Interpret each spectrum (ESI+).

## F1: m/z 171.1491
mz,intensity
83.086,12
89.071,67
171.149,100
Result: Ion C9H19N2O+, likely [M+H]+ of C9H18N2O; structure open. (p = 0.92). Retention time: 20.4 min.
Assigned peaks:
  171.149 precursor
  89.071 C3H9N2O+ loss of C6H10
  83.086 C6H11+ loss of C3H8N2O

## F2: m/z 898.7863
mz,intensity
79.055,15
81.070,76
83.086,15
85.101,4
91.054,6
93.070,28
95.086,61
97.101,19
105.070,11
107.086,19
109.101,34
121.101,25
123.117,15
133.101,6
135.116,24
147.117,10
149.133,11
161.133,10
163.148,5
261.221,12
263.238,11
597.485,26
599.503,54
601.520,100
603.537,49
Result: triacylglycerol; TG 54:5; C57H100O6; [M+NH4]+. Retention time: 20.5 min.
Assigned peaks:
  603.537 C39H71O4+
  601.520 C39H69O4+
  599.503 C39H67O4+
  597.485 C39H65O4+
  263.238 C18H31O+
  261.221 C18H29O+
  163.148 C12H19+
  161.133 C12H17+
  149.133 C11H17+
  147.117 C11H15+
  135.116 C10H15+
  133.101 C10H13+
  123.117 C9H15+
  121.101 C9H13+
  109.101 C8H13+
  107.086 C8H11+
  105.070 C8H9+
  97.101 C7H13+
  95.086 C7H11+
  93.070 C7H9+
  91.054 C7H7+
  85.101 C6H13+
  83.086 C6H11+
  81.070 C6H9+
  79.055 C6H7+

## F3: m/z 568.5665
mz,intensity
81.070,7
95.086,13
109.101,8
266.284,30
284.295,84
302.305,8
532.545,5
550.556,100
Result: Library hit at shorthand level: Cer 36:0;O2 | C36H73NO3 | [M+H]+. Only the total of carbons and double bonds is known. Retention time: 20.5 min.
Assigned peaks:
  550.556 C36H72NO2+ loss of H2O
  532.545 C36H70NO+ loss of 2 H2O
  302.305 C18H40NO2+
  284.295 C18H38NO+
  266.284 C18H36N+
  109.101 C8H13+
  95.086 C7H11+

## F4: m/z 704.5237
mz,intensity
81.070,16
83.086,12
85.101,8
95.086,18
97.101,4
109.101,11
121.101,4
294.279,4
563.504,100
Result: Lipid: PE 33:1 (C38H74NO8P, [M+H]+). Retention time: 20.5 min.
Assigned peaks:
  563.504 C36H67O4+
  294.279 C19H36NO+
  121.101 C9H13+
  109.101 C8H13+
  97.101 C7H13+
  95.086 C7H11+
  85.101 C6H13+
  83.086 C6H11+
  81.070 C6H9+

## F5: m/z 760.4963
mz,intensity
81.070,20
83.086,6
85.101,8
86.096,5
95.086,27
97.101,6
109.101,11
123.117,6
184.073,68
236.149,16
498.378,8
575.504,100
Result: Precursor ion composition C43H71NO8P+; no structure assigned. Retention time: 20.5 min.
Assigned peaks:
  575.504 C37H67O4+
  236.149 C10H22NO5+
  184.073 C5H15NO4P+
  123.117 C9H15+
  109.101 C8H13+
  97.101 C7H13+
  95.086 C7H11+
  86.096 C5H12N+
  85.101 C6H13+
  83.086 C6H11+
  81.070 C6H9+

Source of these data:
Organism: Fusarium culmorum
Mass spectrometer: Q-Exactive
Preparation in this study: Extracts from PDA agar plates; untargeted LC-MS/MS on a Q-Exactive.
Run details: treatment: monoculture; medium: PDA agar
Data set: Fusarium - Serratia Interaction
Tags: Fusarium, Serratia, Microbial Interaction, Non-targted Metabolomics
